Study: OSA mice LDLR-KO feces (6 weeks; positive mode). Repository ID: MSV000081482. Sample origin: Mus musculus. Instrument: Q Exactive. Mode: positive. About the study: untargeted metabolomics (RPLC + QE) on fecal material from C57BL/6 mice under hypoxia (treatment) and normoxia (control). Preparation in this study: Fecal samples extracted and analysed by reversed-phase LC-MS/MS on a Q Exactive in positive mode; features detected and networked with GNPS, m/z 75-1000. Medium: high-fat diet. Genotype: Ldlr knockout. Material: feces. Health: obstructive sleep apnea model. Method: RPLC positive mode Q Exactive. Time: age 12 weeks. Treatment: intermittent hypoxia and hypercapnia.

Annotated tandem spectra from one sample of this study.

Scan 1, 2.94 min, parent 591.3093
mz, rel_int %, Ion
209.133, 100, 
591.310, 46, C31H47N2O7S+ precursor
126.022, 28, C2H8NO3S+
466.296, 27, 
333.221, 26, 
351.232, 23, 
476.247, 23, C26H38NO5S+
86.096, 17, C5H12N+
210.136, 14, 
70.065, 12, C4H8N+
467.298, 11, 
227.143, 7, C16H19O+
120.081, 7, C8H10N+
215.141, 7, 
315.210, 7, 
477.250, 7, 
119.086, 7, C9H11+
72.081, 6, C4H10N+
Identity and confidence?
Composition C31H47N2O7S+; not identified further. Class: Steroids and steroid derivatives.

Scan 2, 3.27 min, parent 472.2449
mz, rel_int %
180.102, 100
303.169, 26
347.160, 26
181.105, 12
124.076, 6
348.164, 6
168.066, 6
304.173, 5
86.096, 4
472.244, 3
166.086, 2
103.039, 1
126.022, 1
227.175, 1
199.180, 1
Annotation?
Not annotated.

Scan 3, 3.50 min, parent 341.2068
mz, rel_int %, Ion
182.118, 100, C10H16NO2+
114.055, 37, C5H8NO2+
183.121, 12, 
86.096, 8, C5H12N+
295.201, 6, C16H27N2O3+ (loss of CH2O2)
69.070, 3, 
126.055, 3, 
115.058, 2, 
341.206, 2, C17H29N2O5+ precursor
296.204, 1, 
95.086, 1, 
132.102, 1, 
107.086, 1, 
Identity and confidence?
Likely formula C17H28N2O5 ([M+H]+, ion C17H29N2O5+). Class: Carboxylic acids and derivatives.

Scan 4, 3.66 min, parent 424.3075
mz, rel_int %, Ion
371.258, 100, C24H35O3+ (loss of 2 H2O + NH3)
353.247, 82, C24H33O2+ (loss of H9NO3)
165.091, 80, C10H13O2+
389.269, 47, C24H37O4+ (loss of H2O + NH3)
59.050, 27, C3H7O+
372.261, 27, 
335.237, 22, C24H31O+ (loss of H11NO4)
354.251, 21, 
300.182, 21, C15H26NO5+
325.252, 20, C23H33O+ (loss of CH9NO4)
203.107, 19, C13H15O2+
213.164, 19, C16H21+
205.122, 16, C13H17O2+
301.182, 16, 
126.022, 14, 
109.101, 14, C8H13+
390.272, 13, 
145.101, 13, C11H13+
Which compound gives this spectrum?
Composition C24H42NO5+; not identified further. Class: Steroids and steroid derivatives.

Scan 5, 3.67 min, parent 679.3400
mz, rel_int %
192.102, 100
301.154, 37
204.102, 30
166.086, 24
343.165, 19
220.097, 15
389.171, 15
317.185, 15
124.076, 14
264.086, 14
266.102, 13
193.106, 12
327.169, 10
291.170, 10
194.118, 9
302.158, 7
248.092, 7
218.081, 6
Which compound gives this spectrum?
Unknown.

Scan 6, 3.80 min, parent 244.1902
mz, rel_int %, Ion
226.180, 100, C13H24NO2+ (loss of H2O)
180.175, 31, C12H22N+ (loss of CH2O2 + H2O)
227.183, 18, 
163.148, 17, C12H19+ (loss of CH7NO3)
81.070, 11, C6H9+
95.085, 10, C7H11+
107.086, 10, C8H11+
83.086, 10, C6H11+
86.096, 9, C5H12N+
224.124, 8, 
121.101, 8, C9H13+
97.101, 6, C7H13+
181.160, 6, 
208.170, 6, C13H22NO+ (loss of 2 H2O)
93.070, 5, C7H9+
198.186, 5, C12H24NO+ (loss of CH2O2)
173.133, 5, C13H17+ (loss of H9NO3)
181.180, 5, 
What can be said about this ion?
Likely formula C13H25NO3 ([M+H]+, ion C13H26NO3+). Class: Fatty Acyls.
Candidates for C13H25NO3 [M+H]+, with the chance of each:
  13-amino-13-oxotridecanoic acid, NC(=O)CCCCCCCCCCCC(=O)O (in silico): 0.21
  not listed: 0.79

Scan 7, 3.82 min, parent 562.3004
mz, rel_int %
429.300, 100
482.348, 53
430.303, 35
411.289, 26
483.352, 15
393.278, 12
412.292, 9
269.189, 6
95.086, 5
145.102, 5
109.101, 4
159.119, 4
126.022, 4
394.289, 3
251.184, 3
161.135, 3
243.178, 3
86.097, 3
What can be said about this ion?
No annotation.

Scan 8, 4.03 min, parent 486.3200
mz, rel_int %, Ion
486.321, 100, C29H44NO5+ precursor
128.071, 12, C6H10NO2+
82.065, 7, C5H8N+
183.117, 7, C14H15+
353.247, 7, C24H33O2+
468.311, 7, C29H42NO4+ (loss of H2O)
210.140, 6, C16H18+•
133.101, 6, C10H13+
211.148, 4, C16H19+
230.117, 4, C14H16NO2+
95.085, 4, C7H11+
159.117, 4, C12H15+
119.086, 4, C9H11+
97.101, 3, C7H13+
107.085, 3, C8H11+
109.101, 3, C8H13+
105.070, 3, C8H9+
209.136, 3, 
Which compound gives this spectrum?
Composition C29H44NO5+; not identified further.

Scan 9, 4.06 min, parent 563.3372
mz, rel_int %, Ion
126.022, 100, C2H8NO3S+
563.336, 99, C27H51N2O8S+ precursor
85.028, 94, C4H5O2+
438.321, 59, C25H44NO5+
60.081, 39, C3H10N+
121.101, 36, C9H13+
413.305, 35, 
135.117, 29, C10H15+
144.102, 27, C7H14NO2+
277.215, 25, C18H29O2+
431.316, 23, 
81.070, 23, C6H9+
95.086, 19, C7H11+
93.071, 17, C7H9+
107.086, 15, C8H11+
180.105, 14, C7H18NO2S+
439.324, 13, 
437.340, 12, 
Annotation?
Likely formula C27H50N2O8S ([M+H]+, ion C27H51N2O8S+).
Candidates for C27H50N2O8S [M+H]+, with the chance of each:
  C[N+](C)(C)CC(CC(=O)[O-])OC(=O)CCCCCCCC=CCCCCCCCC(=O)NCCS(=O)(=O)O (in silico): 0.19
  not listed: 0.81

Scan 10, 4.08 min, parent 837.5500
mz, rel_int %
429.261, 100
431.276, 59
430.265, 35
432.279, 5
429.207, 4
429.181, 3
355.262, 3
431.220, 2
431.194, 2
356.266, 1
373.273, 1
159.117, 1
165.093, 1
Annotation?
Not annotated.

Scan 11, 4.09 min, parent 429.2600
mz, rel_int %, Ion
429.261, 100, C24H38NaO5+ precursor
133.065, 26, C9H9O+
413.305, 21, 
371.258, 17, 
353.247, 16, 
159.117, 11, C12H15+
95.085, 10, C7H11+
81.070, 9, C6H9+
165.091, 8, C10H13O2+
161.133, 7, C12H17+
395.296, 7, 
147.117, 7, C11H15+
145.101, 6, C11H13+
107.087, 6, 
173.133, 6, C13H17+
119.086, 6, C9H11+
109.101, 5, C8H13+
105.070, 5, C8H9+
Best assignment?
Likely formula C24H38O5 ([M+Na]+, ion C24H38NaO5+). Class: Steroids and steroid derivatives.
Candidates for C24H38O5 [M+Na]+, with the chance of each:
  3alpha,6beta,7beta-Trihydroxy-5beta-chol-22-en-24-oic Acid, CC(C=CC(=O)O)C1CCC2C3C(O)C(O)C4CC(O)CCC4(C)C3CCC12C: 0.09
  7-Ketodeoxycholic acid, CC(CCC(=O)O)C1CCC2C3C(=O)CC4CC(O)CCC4(C)C3CC(O)C12C: 0.09
  not listed: 0.82

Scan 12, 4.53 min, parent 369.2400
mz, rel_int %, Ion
369.242, 100, C24H33O3+ precursor
173.096, 22, C12H13O+
197.133, 21, C15H17+
353.248, 21, 
233.153, 18, C15H21O2+
311.200, 17, C21H27O2+ (loss of C3H6O)
155.086, 16, C12H11+
95.086, 16, C7H11+
351.232, 15, C24H31O2+ (loss of H2O)
81.070, 14, C6H9+
183.117, 13, C14H15+
97.065, 12, C6H9O+
333.221, 12, C24H29O+ (loss of 2 H2O)
157.101, 11, C12H13+
107.085, 11, C8H11+
145.102, 11, C11H13+
159.117, 10, C12H15+
215.143, 10, C15H19O+
Identity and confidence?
Composition C24H33O3+; not identified further. Class: Steroids and steroid derivatives.
Candidates, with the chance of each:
  12alpha-hydroxy-3-oxochola-4,6-dien-24-oate, CC(CCC(=O)O)C1CCC2C3C=CC4=CC(=O)CCC4(C)C3CC(O)C12C as [M+H-H2O]+: 0.23
  CC1C2C3C=CC4=CC(=O)CCC4(C)C3CCC2(C)C2(CCC(=O)O2)C1C as [M+H]+: 0.04
  CC(C=CC(=O)O)C1CCC2C3C=CC4=CC(=O)CCC4(C)C3CCC12C as [M+H]+: 0.04
  CC(CCC(=O)O)C1CCC2C3C(=O)C=C4C=C(O)CCC4(C)C3CCC12C as [M+H-H2O]+: 0.03
  not listed: 0.66

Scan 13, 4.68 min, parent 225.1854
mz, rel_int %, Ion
189.164, 100, C14H21+ (loss of 2 H2O)
109.101, 61, C8H13+
207.177, 57, 
133.101, 57, 
95.085, 55, C7H11+
81.070, 54, C6H9+
97.101, 42, C7H13+
69.070, 41, C5H9+
147.117, 38, C11H15+ (loss of C3H10O2)
119.087, 32, 
91.055, 32, C7H7+
123.118, 30, 
83.086, 29, C6H11+
107.087, 28, C8H11+
93.071, 27, C7H9+
67.055, 24, C5H7+
55.055, 22, C4H7+
161.971, 20, 
What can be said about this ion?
Composition C14H25O2+; not identified further.

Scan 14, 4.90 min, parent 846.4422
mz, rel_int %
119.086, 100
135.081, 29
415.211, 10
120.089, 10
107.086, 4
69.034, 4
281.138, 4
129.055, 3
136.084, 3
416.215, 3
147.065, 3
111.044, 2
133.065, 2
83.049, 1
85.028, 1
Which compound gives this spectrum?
Unknown.

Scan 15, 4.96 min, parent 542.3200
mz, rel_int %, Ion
184.074, 100, C5H15NO4P+
104.107, 66, C5H14NO+
86.096, 19, C5H12N+
125.000, 7, C2H6O4P+
542.325, 5, C28H49NO7P+ precursor
185.077, 5, 
60.081, 5, C3H10N+
105.110, 3, 
524.313, 2, C28H47NO6P+ (loss of H2O)
81.070, 2, 
95.086, 1, 
126.022, 1, 
165.091, 1, 
109.101, 1, 
93.070, 1, 
87.100, 1, 
525.317, 1, 
Annotation?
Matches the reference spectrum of LPC 20:5: C28H48NO7P, ion [M+H]+. Double-bond position and branching are not determined. Class: lysophosphatidylcholine.

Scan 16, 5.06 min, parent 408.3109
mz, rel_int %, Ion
355.263, 100, C24H35O2+ (loss of 2 H2O + NH3)
357.278, 52, 
337.252, 42, C24H33O+ (loss of H9NO3)
373.273, 37, C24H37O3+ (loss of H2O + NH3)
356.266, 29, 
338.255, 13, 
374.277, 12, 
319.241, 8, C24H31+ (loss of H11NO4)
213.164, 8, C16H21+
408.311, 8, C24H42NO4+ precursor
135.117, 8, C10H15+
147.117, 7, C11H15+
339.267, 7, 
95.085, 7, C7H11+
121.101, 7, C9H13+
161.132, 6, C12H17+
107.085, 6, C8H11+
159.117, 6, C12H15+
Best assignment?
Composition C24H42NO4+; not identified further. Class: Steroids and steroid derivatives.

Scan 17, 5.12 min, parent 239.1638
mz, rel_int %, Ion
109.101, 100, C8H13+
69.070, 62, C5H9+
221.154, 58, C14H21O2+ (loss of H2O)
95.086, 33, C7H11+
153.091, 30, C9H13O2+ (loss of C5H10O)
200.201, 27, 
81.070, 22, C6H9+
165.091, 19, C10H13O2+ (loss of C4H10O)
123.117, 17, C9H15+
147.117, 12, C11H15+ (loss of C3H8O3)
83.086, 12, C6H11+
93.071, 12, C7H9+
222.160, 11, 
97.102, 11, C7H13+
67.055, 11, C5H7+
193.162, 10, 
121.103, 10, 
107.087, 9, C8H11+
What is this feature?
Composition C14H23O3+; not identified further.

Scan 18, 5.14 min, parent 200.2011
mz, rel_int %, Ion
200.201, 100, C12H26NO+ precursor
88.076, 14, C4H10NO+
74.097, 10, C4H12N+
102.091, 10, C5H12NO+ (loss of C7H14)
57.070, 7, C4H9+
131.976, 4, 
74.061, 4, C3H8NO+
100.077, 4, C5H10NO+
114.056, 3, 
128.952, 3, 
145.103, 3, 
116.108, 3, 
71.086, 3, C5H11+
159.118, 2, 
69.071, 2, C5H9+
107.086, 2, C8H11+ (loss of C4H15NO)
146.963, 1, 
135.946, 1, 
What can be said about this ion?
Likely formula C12H25NO ([M+H]+, ion C12H26NO+).

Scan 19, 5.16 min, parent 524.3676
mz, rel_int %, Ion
184.074, 100, C5H15NO4P+
104.107, 78, C5H14NO+
86.097, 27, C5H12N+
165.091, 25, 
126.022, 12, 
132.102, 11, 
185.077, 9, 
524.374, 9, C26H55NO7P+ precursor
149.096, 8, 
125.000, 7, C2H6O4P+
95.086, 6, C7H11+
81.070, 6, 
506.345, 6, 
105.110, 5, 
109.101, 5, 
60.081, 4, 
149.133, 4, 
121.101, 4, 
Which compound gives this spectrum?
Level 3: C26H54NO7P | [M+H]+ | LPC 18:0 or isomer. The spectrum gives chain length, not branching or attachment site. Class: lysophosphatidylcholine.

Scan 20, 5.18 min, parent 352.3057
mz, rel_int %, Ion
89.060, 100, 
195.123, 56, C8H19O5+
85.101, 51, C6H13+
71.086, 51, C5H11+
335.285, 47, 
133.086, 46, 
57.070, 42, C4H9+
256.004, 28, 
81.071, 21, C6H9+
95.087, 17, C7H11+
183.121, 16, 
330.046, 14, 
109.102, 14, C8H13+
210.143, 13, 
83.086, 12, C6H11+
201.118, 11, 
230.143, 11, 
107.086, 7, C8H11+
What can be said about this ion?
Likely formula C18H38O5 ([M+NH4]+, ion C18H42NO5+). Class: Organooxygen compounds.
Candidates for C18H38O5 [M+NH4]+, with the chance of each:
  2-[2-[2-(2-decoxyethoxy)ethoxy]ethoxy]ethanol, CCCCCCCCCCOCCOCCOCCOCCO: 0.44
  2-[2-[2-[2-(8-methylnonoxy)ethoxy]ethoxy]ethoxy]ethanol, CC(C)CCCCCCCOCCOCCOCCOCCO: 0.04
  not listed: 0.52

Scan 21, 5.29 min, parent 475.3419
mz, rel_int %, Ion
165.091, 100, C10H13O2+
81.070, 14, C6H9+
205.123, 14, C13H17O2+
95.085, 13, C7H11+
149.096, 12, C10H13O+
109.101, 11, C8H13+
179.073, 10, 
107.086, 10, C8H11+
203.107, 8, C13H15O2+
123.117, 7, C9H15+
121.101, 7, C9H13+
166.095, 6, 
135.117, 6, C10H15+
69.070, 6, C5H9+
93.070, 6, C7H9+
191.107, 5, C12H15O2+
119.086, 5, C9H11+
83.086, 5, C6H11+
What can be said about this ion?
Composition C29H47O5+; not identified further. Class: Prenol lipids.

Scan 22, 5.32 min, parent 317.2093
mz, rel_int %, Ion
317.209, 100, C18H30NaO3+ precursor
71.086, 29, C5H11+
99.080, 18, C6H11O+
109.101, 16, C8H13+
95.085, 16, C7H11+
119.086, 16, C9H11+
149.096, 15, C10H13O+
133.101, 13, C10H13+
271.205, 13, C17H28NaO+ (loss of CH2O2)
81.070, 13, C6H9+
69.070, 11, C5H9+
145.102, 11, C11H13+
131.086, 10, C10H11+
93.070, 10, C7H9+
117.070, 10, C9H9+
169.101, 10, C13H13+
83.086, 10, C6H11+
121.101, 9, C9H13+
What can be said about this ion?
Likely formula C18H30O3 ([M+Na]+, ion C18H30NaO3+).

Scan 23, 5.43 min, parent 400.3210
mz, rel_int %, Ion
135.117, 100, C10H15+
95.085, 96, C7H11+
81.070, 80, C6H9+
149.132, 79, C11H17+
359.294, 72, C24H39O2+ (loss of C2H3N)
137.046, 71, 
323.273, 66, C24H35+ (loss of C2H7NO2)
109.101, 66, C8H13+
121.101, 61, C9H13+
107.085, 48, C8H11+
163.148, 47, C12H19+
72.081, 42, C4H10N+
118.086, 41, C5H12NO2+
149.096, 33, C10H13O+
161.132, 31, C12H17+
147.117, 28, C11H15+
177.164, 28, C13H21+
123.117, 28, C9H15+
Identity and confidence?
Ion formula probably C26H42NO2+.

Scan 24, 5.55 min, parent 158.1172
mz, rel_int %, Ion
112.112, 100, C7H14N+ (loss of CH2O2)
86.096, 46, C5H12N+ (loss of C3H4O2)
131.974, 33, 
56.050, 19, C3H6N+
102.055, 19, C4H8NO2+ (loss of C4H8)
69.070, 19, C5H9+ (loss of C3H7NO2)
113.964, 17, 
149.985, 16, 
158.120, 16, 
117.959, 12, 
113.117, 11, 
70.065, 9, C4H8N+ (loss of C4H8O2)
72.081, 9, C4H10N+ (loss of C4H6O2)
130.123, 8, C7H16NO+ (loss of CO)
115.981, 6, 
87.056, 6, 
112.077, 6, 
135.972, 5, 
What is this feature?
Composition C8H16NO2+; not identified further. May be an in-source fragment.

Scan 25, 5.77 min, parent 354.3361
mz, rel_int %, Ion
97.101, 100, C7H13+
83.086, 92, C6H11+
69.070, 81, C5H9+
95.085, 71, C7H11+
81.070, 65, C6H9+
111.117, 51, C8H15+
57.070, 47, C4H9+
109.101, 45, C8H13+
319.299, 43, C22H39O+ (loss of H2O + NH3)
71.086, 39, C5H11+
55.055, 31, C4H7+
72.081, 30, C4H10N+
121.101, 29, C9H13+
123.118, 28, 
67.054, 26, C5H7+
135.119, 25, 
133.101, 20, C10H13+
85.101, 18, C6H13+
Identity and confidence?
Composition C22H44NO2+; not identified further.
